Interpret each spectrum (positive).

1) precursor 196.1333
178.1225 (I=100) [C11H16NO+ loss of H2O]; 196.1334 (I=71) [C11H18NO2+ (precursor)]; 150.0912 (I=13) [C9H12NO+ loss of C2H6O]; 122.0966 (I=5) [C8H12N+ loss of C3H6O2]
Interpretation: Ion formula C11H18NO2+; adduct and structure open. tR 5.3 min.

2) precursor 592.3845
140.1070 (I=100) [C8H14NO+]; 592.3849 (I=59) [C33H54NO8+ (precursor)]; 74.0970 (I=25) [C4H12N+]; 217.8287 (I=14); 122.0964 (I=13) [C8H12N+]; 574.3713 (I=13)
Interpretation: Ion formula C33H54NO8+; adduct and structure open. tR 4.8 min.

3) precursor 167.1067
107.0858 (I=100) [C8H11+ loss of C2H4O2]; 149.0961 (I=38) [C10H13O+ loss of H2O]; 109.0651 (I=37) [C7H9O+ loss of C3H6O]; 167.1060 (I=34) [C10H15O2+ (precursor)]; 121.1012 (I=34) [C9H13+ loss of CH2O2]; 84.9602 (I=33); 93.0703 (I=22) [C7H9+ loss of C3H6O2]; 79.0550 (I=15) [C6H7+ loss of C4H8O2];
81.0704 (I=12) [C6H9+ loss of C4H6O2]; 83.0495 (I=10) [C5H7O+ loss of C5H8O]
Interpretation: Ion formula C10H15O2+; adduct and structure open. tR 3.8 min.

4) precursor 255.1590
227.1644 (I=100) [C13H23O3+ loss of CO]; 99.0445 (I=80) [C5H7O2+]; 127.0392 (I=50) [C6H7O3+]; 255.1611 (I=39) [C14H23O4+ (precursor)]; 183.1382 (I=31) [C11H19O2+ loss of C3H4O2]; 109.1016 (I=29) [C8H13+]; 85.0652 (I=25) [C5H9O+]; 107.0860 (I=24) [C8H11+];
135.1166 (I=24) [C10H15+]; 179.1067 (I=21) [C11H15O2+ loss of C3H8O2]
Interpretation: Ion formula probably C14H23O4+. tR 5.5 min.

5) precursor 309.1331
59.0498 (I=100) [C3H7O+]; 203.1065 (I=27) [C13H15O2+]; 245.1170 (I=24) [C15H17O3+ loss of CH2O2 + H2O]; 263.1277 (I=21) [C15H19O4+ loss of CH2O2]; 189.0911 (I=20) [C12H13O2+]; 157.1014 (I=20) [C12H13+]; 217.1225 (I=19) [C14H17O2+ loss of C2H4O4]; 218.0922 (I=19);
161.0961 (I=18) [C11H13O+]; 131.0857 (I=16) [C10H11+]
Interpretation: C16H21O6+; most likely C16H20O6 as [M+H]+. No structure assigned. tR 4.7 min.

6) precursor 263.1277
217.1222 (I=100) [C14H17O2+ loss of CH2O2]; 151.0754 (I=83) [C9H11O2+]; 189.1273 (I=44) [C13H17O+ loss of C2H2O3]; 121.0650 (I=43) [C8H9O+]; 105.0701 (I=39) [C8H9+]; 175.1119 (I=38) [C12H15O+ loss of C3H4O3]; 135.0804 (I=36) [C9H11O+]; 133.0650 (I=26) [C9H9O+];
83.0498 (I=26) [C5H7O+]; 147.1166 (I=22) [C11H15+]
Interpretation: Ion formula C15H19O4+; adduct and structure open. tR 5.6 min.

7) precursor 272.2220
74.0970 (I=100) [C4H12N+]; 218.2344 (I=17); 57.0705 (I=9) [C4H9+]
Interpretation: Ion formula C15H30NO3+; adduct and structure open. tR 5.3 min.

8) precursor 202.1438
170.1175 (I=100) [C9H16NO2+ loss of CH4O]; 125.0962 (I=67) [C8H13O+ loss of C2H7NO2]; 97.1016 (I=54) [C7H13+]; 107.0859 (I=34) [C8H11+ loss of C2H9NO3]; 135.0805 (I=26) [C9H11O+ loss of CH9NO2]; 83.0861 (I=23) [C6H11+]; 153.0910 (I=20) [C9H13O2+ loss of CH7NO]; 142.1227 (I=19) [C8H16NO+ loss of C2H4O2];
55.0549 (I=14) [C4H7+]; 124.1121 (I=12) [C8H14N+ loss of C2H6O3]
Interpretation: C10H20NO3+; most likely C10H19NO3 as [M+H]+. No structure assigned. Class: Fatty Acyls. tR 4.8 min.
Structure candidates for C10H19NO3 [M+H]+, most likely first: 0.42 methyl 9-amino-9-oxononanoate, COC(=O)CCCCCCCC(N)=O; 0.03 10-amino-10-oxodecanoic acid, NC(=O)CCCCCCCCC(=O)O; 0.03 8-amino-3,6-dimethyl-8-oxooctanoic acid, CC(CCC(C)CC(=O)O)CC(N)=O; 0.52 other

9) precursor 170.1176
97.1016 (I=100) [C7H13+ loss of C2H3NO2]; 83.0860 (I=83) [C6H11+ loss of C3H5NO2]; 125.0962 (I=80) [C8H13O+ loss of CH3NO]; 107.0858 (I=77) [C8H11+ loss of CH5NO2]; 55.0549 (I=61) [C4H7+]; 79.0548 (I=41) [C6H7+ loss of C3H9NO2]; 124.1122 (I=40) [C8H14N+ loss of CH2O2]; 170.1177 (I=35) [C9H16NO2+ (precursor)];
67.0548 (I=29) [C5H7+]; 135.0805 (I=29) [C9H11O+ loss of H2O + NH3]
Interpretation: Level 3: related to the [M+H-H2O]+ ion of Azelaic acid, O=C(O)CCCCCCCC(=O)O, with +HN -O (-0.9840 Da). That gives C9H16NO2+. The link is tentative. Co-elutes with scan 8, which gives this ion as a fragment: possibly formed in the source. tR 4.8 min.

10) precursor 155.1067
67.0548 (I=100) [C5H7+ loss of C4H8O2]; 99.0444 (I=54) [C5H7O2+ loss of C4H8]; 155.1066 (I=35) [C9H15O2+ (precursor)]; 57.0706 (I=28) [C4H9+ loss of C5H6O2]; 109.1015 (I=25) [C8H13+ loss of CH2O2]; 113.9639 (I=21); 72.9377 (I=18); 81.0704 (I=17) [C6H9+ loss of C3H6O2];
131.9743 (I=17); 55.0549 (I=16) [C4H7+]
Interpretation: C9H15O2+; most likely C9H14O2 as [M+H]+. No structure assigned. tR 5.0 min.

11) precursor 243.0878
243.0876 (I=100) [C12H11N4O2+ (precursor)]; 172.0871 (I=26) [C10H10N3+ loss of C2HNO2]; 216.0769 (I=24) [C11H10N3O2+ loss of HCN]; 200.0822 (I=6) [C11H10N3O+ loss of HNCO]; 198.0667 (I=4) [C11H8N3O+ loss of CH3NO]; 197.1327 (I=2); 169.1006 (I=2); 183.1170 (I=1);
197.0964 (I=1); 190.0972 (I=1)
Interpretation: Level 2: lumichrome | C12H10N4O2 | [M+H]+ | Cc1cc2nc3nc(O)nc(O)c3nc2cc1C. Belongs to Organoheterocyclic compounds > Pteridines and derivatives. tR 4.6 min.

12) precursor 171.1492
89.0714 (I=100) [C3H9N2O+ loss of C6H10]; 72.0450 (I=96) [C3H6NO+ loss of C6H13N]; 171.1493 (I=94) [C9H19N2O+ (precursor)]; 95.0860 (I=40) [C7H11+ loss of C2H8N2O]; 83.0861 (I=29) [C6H11+ loss of C3H8N2O]; 156.0936 (I=24); 147.9451 (I=18); 143.0858 (I=16);
55.0548 (I=14) [C4H7+]; 71.0497 (I=14) [C4H7O+]
Interpretation: C9H19N2O+; most likely C9H18N2O as [M+H]+. No structure assigned. tR 5.6 min.

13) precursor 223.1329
101.0237 (I=100) [C4H5O3+]; 177.0906 (I=47) [C11H13O2+ loss of C2H6O]; 223.1339 (I=31) [C13H19O3+ (precursor)]; 135.0807 (I=29) [C9H11O+ loss of C4H8O2]; 163.0751 (I=29) [C10H11O2+ loss of C3H8O]; 149.0964 (I=28) [C10H13O+ loss of C3H6O2]; 206.1174 (I=25); 107.0856 (I=20) [C8H11+];
121.1011 (I=20) [C9H13+]; 220.9571 (I=17)
Interpretation: Ion formula C13H19O3+; adduct and structure open. tR 3.6 min.

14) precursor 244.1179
212.0916 (I=100) [C10H14NO4+ loss of CH4O]; 184.0968 (I=77) [C9H14NO3+ loss of C2H4O2]; 124.0758 (I=20) [C7H10NO+]; 156.1021 (I=13) [C8H14NO2+ loss of C3H4O3]; 152.0703 (I=7) [C8H10NO2+ loss of C3H8O3]
Interpretation: Ion formula C11H18NO5+; adduct and structure open. Class: Carboxylic acids and derivatives. tR 4.0 min.

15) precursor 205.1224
205.1221 (I=100) [C13H17O2+ (precursor)]; 159.1167 (I=23) [C12H15+ loss of CH2O2]; 145.1012 (I=22) [C11H13+ loss of C2H4O2]; 187.1118 (I=16) [C13H15O+ loss of H2O]; 131.0858 (I=12) [C10H11+ loss of C3H6O2]; 159.0807 (I=11) [C11H11O+ loss of C2H6O]; 163.1114 (I=10) [C11H15O+ loss of C2H2O]; 105.0701 (I=7) [C8H9+];
117.0699 (I=6) [C9H9+ loss of C4H8O2]; 177.1269 (I=6)
Interpretation: Ion formula C13H17O2+; adduct and structure open. tR 5.2 min.

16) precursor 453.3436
453.3430 (I=100) [C24H45N4O4+ (precursor)]; 100.1125 (I=87) [C6H14N+]; 74.0970 (I=63) [C4H12N+]; 210.1487 (I=54) [C12H20NO2+]; 209.1647 (I=47) [C12H21N2O+]; 435.3325 (I=41); 217.7837 (I=26); 182.1543 (I=22) [C11H20NO+];
226.1912 (I=20) [C12H24N3O+]; 336.2277 (I=17)
Interpretation: Ion formula C24H45N4O4+; adduct and structure open. Class: Lactams. tR 4.1 min.

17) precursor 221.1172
221.1164 (I=100) [C13H17O3+ (precursor)]; 175.1116 (I=32) [C12H15O+ loss of CH2O2]; 83.0496 (I=24) [C5H7O+]; 161.0959 (I=20) [C11H13O+ loss of C2H4O2]; 203.1055 (I=15); 133.1013 (I=14) [C10H13+ loss of C3H4O3]; 137.0598 (I=14) [C8H9O2+ loss of C5H8O]; 119.0859 (I=11) [C9H11+];
105.0702 (I=11) [C8H9+]; 175.0755 (I=10) [C11H11O2+ loss of C2H6O]
Interpretation: Ion formula C13H17O3+; adduct and structure open. tR 4.8 min.

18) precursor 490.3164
110.0967 (I=100) [C7H12N+]; 490.3166 (I=46) [C28H44NO6+ (precursor)]; 472.3059 (I=33) [C28H42NO5+ loss of H2O]; 74.0971 (I=16) [C4H12N+]; 416.3161 (I=9) [C26H42NO3+ loss of C2H2O3]; 93.0704 (I=5) [C7H9+]
Interpretation: Ion formula C28H44NO6+; adduct and structure open. tR 5.5 min.

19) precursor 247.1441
202.1226 (I=100) [C13H16NO+ loss of CH3NO]; 247.1445 (I=34) [C14H19N2O2+ (precursor)]; 230.1176 (I=23) [C14H16NO2+ loss of NH3]; 174.0914 (I=19) [C11H12NO+ loss of C3H7NO]; 174.1277 (I=14) [C12H16N+ loss of C2H3NO2]; 212.1071 (I=7) [C14H14NO+ loss of H2O + NH3]; 159.1170 (I=4) [C12H15+ loss of C2H4N2O2]; 218.1053 (I=4);
148.1116 (I=4) [C10H14N+ loss of C4H5NO2]; 200.0947 (I=4)
Interpretation: Ion formula C14H19N2O2+; adduct and structure open. tR 4.3 min.

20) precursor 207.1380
85.0289 (I=100) [C4H5O2+]; 123.1170 (I=28) [C9H15+ loss of C4H4O2]; 207.1377 (I=18) [C13H19O2+ (precursor)]; 89.0602 (I=5)
Interpretation: Ion formula C13H19O2+; adduct and structure open. tR 4.4 min.
Structure candidates, most likely first: 0.07 CC(O)=CC(=O)C1=C(C)C=CCC1(C)C as [M+H]+ (in silico); 0.03 CC(=O)CC(=O)C1=C(C)CC(O)CC1(C)C as [M+H-H2O]+; 0.90 other

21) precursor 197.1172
179.1066 (I=100) [C11H15O2+ loss of H2O]; 197.1166 (I=56) [C11H17O3+ (precursor)]; 135.1169 (I=46) [C10H15+ loss of CH2O3]; 107.0858 (I=44) [C8H11+ loss of C3H6O3]; 133.1013 (I=44) [C10H13+ loss of CH2O2 + H2O]; 161.0961 (I=29) [C11H13O+ loss of 2 H2O]; 93.0703 (I=15) [C7H9+]; 105.0703 (I=8) [C8H9+ loss of C3H8O3];
151.1118 (I=7) [C10H15O+ loss of CH2O2]; 137.0961 (I=7) [C9H13O+ loss of C2H4O2]
Interpretation: C11H16O3, seen as [M+H]+. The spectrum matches Loliolide, CC1(C)CC(O)CC2(C)OC(=O)C=C12 (MSI level 2). Belongs to Organoheterocyclic compounds / Benzofurans. tR 3.8 min.

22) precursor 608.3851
89.0602 (I=100) [C4H9O2+]; 133.0860 (I=40) [C6H13O3+]; 217.0374 (I=15) [C11H7NO4+•]; 87.0445 (I=10) [C4H7O2+]; 74.0970 (I=8); 177.1116 (I=6)
Interpretation: C26H54O14, seen as [M+NH4]+; assigned to HO-PEG13-OH, OCCOCCOCCOCCOCCOCCOCCOCCOCCOCCOCCOCCOCCO. Class: Organooxygen compounds. tR 3.9 min.
Structure candidates for C26H54O14 [M+NH4]+, most likely first: 0.95 HO-PEG13-OH, OCCOCCOCCOCCOCCOCCOCCOCCOCCOCCOCCOCCOCCO; 0.05 other

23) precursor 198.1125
124.0758 (I=100) [C7H10NO+ loss of C3H6O2]; 198.1122 (I=32) [C10H16NO3+ (precursor)]; 138.0914 (I=20) [C8H12NO+ loss of C2H4O2]; 166.0862 (I=10) [C9H12NO2+ loss of CH4O]
Interpretation: C10H16NO3+; most likely C10H15NO3 as [M+H]+. No structure assigned. tR 4.2 min.

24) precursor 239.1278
85.0290 (I=100) [C4H5O2+]; 125.0962 (I=88) [C8H13O+]; 137.0958 (I=57) [C9H13O+]; 179.1062 (I=41) [C11H15O2+ loss of C2H4O2]; 107.0857 (I=35) [C8H11+]; 139.0754 (I=29) [C8H11O2+]; 95.0860 (I=29) [C7H11+]; 161.0957 (I=25) [C11H13O+ loss of C2H6O3];
221.1156 (I=24); 97.0652 (I=23) [C6H9O+]
Interpretation: C13H19O4+; most likely C13H18O4 as [M+H]+. No structure assigned. tR 5.3 min.

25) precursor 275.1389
257.1283 (I=100) [C15H17N2O2+ loss of H2O]; 242.1049 (I=55) [C14H14N2O2+•]; 229.0970 (I=38) [C13H13N2O2+ loss of C2H6O]; 228.0891 (I=35) [C13H12N2O2+•]; 275.1384 (I=25) [C15H19N2O3+ (precursor)]; 212.1069 (I=16) [C14H14NO+ loss of CH5NO2]; 229.1324 (I=10); 239.1188 (I=6) [C15H15N2O+ loss of 2 H2O]
Interpretation: C15H19N2O3+; most likely C15H18N2O3 as [M+H]+. No structure assigned. tR 4.1 min.

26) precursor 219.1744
219.1740 (I=100) [C15H23O+ (precursor)]; 203.1429 (I=28) [C14H19O+ loss of CH4]; 159.1171 (I=12) [C12H15+ loss of C3H8O]; 145.1010 (I=12) [C11H13+ loss of C4H10O]; 173.1325 (I=11) [C13H17+ loss of C2H6O]; 173.0958 (I=11); 131.0855 (I=8) [C10H11+ loss of C5H12O]; 159.0803 (I=8);
177.0906 (I=6); 133.1012 (I=6) [C10H13+ loss of C5H10O]
Interpretation: Ion formula C15H23O+; adduct and structure open. tR 5.2 min.

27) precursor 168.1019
168.1019 (I=100) [C9H14NO2+ (precursor)]; 153.0785 (I=23) [C8H11NO2+•]; 70.0658 (I=18) [C4H8N+ loss of C5H6O2]; 136.0758 (I=4) [C8H10NO+ loss of CH4O]; 138.0550 (I=3) [C7H8NO2+ loss of C2H6]; 111.0808 (I=2) [C7H11O+ loss of C2H3NO]; 112.1124 (I=2) [C7H14N+ loss of C2O2]; 69.0340 (I=1) [C4H5O+ loss of C5H9NO];
98.9847 (I=1); 140.1068 (I=1) [C8H14NO+ loss of CO]
Interpretation: Ion formula C9H14NO2+; adduct and structure open. tR 4.4 min.

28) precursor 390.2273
390.2263 (I=100) [C22H32NO5+ (precursor)]; 74.0970 (I=23) [C4H12N+]; 220.1329 (I=19) [C13H18NO2+]; 346.2375 (I=11) [C21H32NO3+ loss of CO2]; 107.0857 (I=7) [C8H11+]; 153.0910 (I=4) [C9H13O2+]; 93.0702 (I=3) [C7H9+]; 125.0957 (I=3) [C8H13O+];
202.1220 (I=3); 330.2055 (I=2)
Interpretation: Ion formula C22H32NO5+; adduct and structure open. tR 4.0 min.

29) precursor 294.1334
276.1231 (I=100) [C15H18NO4+ loss of H2O]; 150.0914 (I=97) [C9H12NO+]; 294.1331 (I=72) [C15H20NO5+ (precursor)]; 258.1123 (I=67) [C15H16NO3+ loss of 2 H2O]; 138.0913 (I=25) [C8H12NO+]; 230.1177 (I=22) [C14H16NO2+ loss of CH2O2 + H2O]; 139.0390 (I=16) [C7H7O3+]; 202.1228 (I=15) [C13H16NO+ loss of C2H4O4];
248.1285 (I=13) [C14H18NO3+ loss of CH2O2]; 83.0494 (I=7) [C5H7O+]
Interpretation: C15H20NO5+; most likely C15H19NO5 as [M+H]+. No structure assigned. tR 4.3 min.

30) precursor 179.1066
179.1065 (I=100) [C11H15O2+ (precursor)]; 133.1012 (I=53) [C10H13+ loss of CH2O2]; 107.0858 (I=31) [C8H11+ loss of C3H4O2]; 161.0961 (I=25) [C11H13O+ loss of H2O]; 105.0702 (I=22) [C8H9+ loss of C3H6O2]; 93.0703 (I=14) [C7H9+ loss of C4H6O2]; 119.0858 (I=13) [C9H11+ loss of C2H4O2]; 91.0547 (I=11) [C7H7+ loss of C4H8O2];
133.0647 (I=7) [C9H9O+ loss of C2H6O]; 121.0648 (I=6) [C8H9O+ loss of C3H6O]
Interpretation: Ion formula C11H15O2+; adduct and structure open. tR 4.2 min.

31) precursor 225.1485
85.0289 (I=100) [C4H5O2+]; 207.1379 (I=44) [C13H19O2+ loss of H2O]; 123.1170 (I=42) [C9H15+]; 151.0754 (I=10) [C9H11O2+ loss of C4H10O]; 225.1484 (I=8) [C13H21O3+ (precursor)]; 107.0858 (I=8) [C8H11+]; 121.1014 (I=7) [C9H13+]; 125.0962 (I=6) [C8H13O+];
167.1066 (I=5) [C10H15O2+ loss of C3H6O]; 139.1117 (I=5) [C9H15O+ loss of C4H6O2]
Interpretation: Ion formula C13H21O3+; adduct and structure open. tR 4.4 min.

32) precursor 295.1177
59.0499 (I=100) [C3H7O+]; 103.0757 (I=17) [C5H11O2+]; 203.1060 (I=16); 161.0959 (I=14) [C11H13O+]; 189.0909 (I=14) [C12H13O2+]; 231.1017 (I=12) [C14H15O3+ loss of CH2O2 + H2O]; 175.1114 (I=10) [C12H15O+]; 133.1012 (I=9) [C10H13+];
249.1115 (I=9); 147.0802 (I=9) [C10H11O+]
Interpretation: C15H19O6+; most likely C15H18O6 as [M+H]+. No structure assigned. tR 4.1 min.
Structure candidates for C15H18O6 [M+H]+, most likely first: 0.10 Merrilactone A, CC12OC3C4(C)C(=O)OCC4(C)C4(CC1O)OC(=O)CC324; 0.90 other

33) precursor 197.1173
179.1065 (I=100) [C11H15O2+ loss of H2O]; 197.1168 (I=75) [C11H17O3+ (precursor)]; 135.1168 (I=51) [C10H15+ loss of CH2O3]; 133.1011 (I=45) [C10H13+ loss of CH2O2 + H2O]; 107.0858 (I=44) [C8H11+ loss of C3H6O3]; 161.0959 (I=30) [C11H13O+ loss of 2 H2O]; 93.0703 (I=13) [C7H9+]; 137.0960 (I=8) [C9H13O+ loss of C2H4O2];
105.0701 (I=7) [C8H9+ loss of C3H8O3]; 113.0600 (I=6) [C6H9O2+ loss of C5H8O]
Interpretation: [M+H]+, C11H16O3, CC1(C)CC(O)CC2(C)OC(=O)C=C12, Loliolide [level 2]. Belongs to Benzofurans. tR 4.2 min.

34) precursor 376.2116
376.2116 (I=100) [C21H30NO5+ (precursor)]; 206.1175 (I=35) [C12H16NO2+]; 74.0970 (I=13) [C4H12N+]; 358.2014 (I=10) [C21H28NO4+ loss of H2O]; 107.0858 (I=8) [C8H11+]; 332.2219 (I=8) [C20H30NO3+ loss of CO2]; 153.0911 (I=7) [C9H13O2+]; 125.0962 (I=4) [C8H13O+];
93.0705 (I=3) [C7H9+]; 127.0753 (I=2) [C7H11O2+]
Interpretation: Ion formula C21H30NO5+; adduct and structure open. tR 4.1 min.

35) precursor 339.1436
59.0499 (I=100) [C3H7O+]; 74.0971 (I=45); 275.1280 (I=31) [C16H19O4+ loss of CH2O2 + H2O]; 339.1482 (I=31) [C17H23O7+ (precursor)]; 257.1174 (I=28) [C16H17O3+ loss of CH6O4]; 229.1213 (I=26); 219.7580 (I=23); 89.0603 (I=22) [C4H9O2+];
187.1121 (I=21) [C13H15O+]; 219.1013 (I=21) [C13H15O3+]
Interpretation: C17H23O7+; most likely C17H22O7 as [M+H]+. No structure assigned. tR 4.3 min.

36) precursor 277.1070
121.0287 (I=100) [C7H5O2+]; 217.0855 (I=34); 189.0913 (I=29) [C12H13O2+ loss of C3H4O3]; 231.1012 (I=21) [C14H15O3+ loss of CH2O2]; 123.0439 (I=20) [C7H7O2+]; 231.1397 (I=15); 135.0806 (I=15) [C9H11O+]; 171.0802 (I=13) [C12H11O+];
259.0970 (I=13) [C15H15O4+ loss of H2O]; 185.0961 (I=13) [C13H13O+ loss of C2H4O4]
Interpretation: Ion formula C15H17O5+; adduct and structure open. tR 5.1 min.

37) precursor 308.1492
258.1125 (I=100) [C15H16NO3+ loss of CH6O2]; 150.0914 (I=60) [C9H12NO+]; 308.1489 (I=49) [C16H22NO5+ (precursor)]; 276.1231 (I=38) [C15H18NO4+ loss of CH4O]; 230.1174 (I=24) [C14H16NO2+ loss of C2H6O3]; 202.1222 (I=14); 217.8367 (I=12); 153.0552 (I=11) [C8H9O3+];
138.0913 (I=10) [C8H12NO+]; 262.1433 (I=9)
Interpretation: C16H22NO5+; most likely C16H21NO5 as [M+H]+. No structure assigned. tR 5.0 min.

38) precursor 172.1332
109.1015 (I=100) [C8H13+ loss of CH5NO2]; 67.0549 (I=71) [C5H7+]; 148.9771 (I=12); 83.0861 (I=9) [C6H11+ loss of C3H7NO2]; 95.0860 (I=8) [C7H11+ loss of C2H7NO2]; 81.0705 (I=7) [C6H9+ loss of C3H9NO2]; 155.1066 (I=7) [C9H15O2+ loss of NH3]; 59.0498 (I=6) [C3H7O+];
119.0858 (I=6) [C9H11+ loss of 2 H2O + NH3]; 149.9404 (I=6)
Interpretation: C9H18NO2+; most likely C9H14O2 as [M+NH4]+. No structure assigned. tR 5.0 min.

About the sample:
Source given for the study: environmental samples
Instrument: Q Exactive
Material: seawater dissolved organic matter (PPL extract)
Setting: CTD cast seawater
Method: LC-MS/MS positive mode, Q Exactive
Dataset: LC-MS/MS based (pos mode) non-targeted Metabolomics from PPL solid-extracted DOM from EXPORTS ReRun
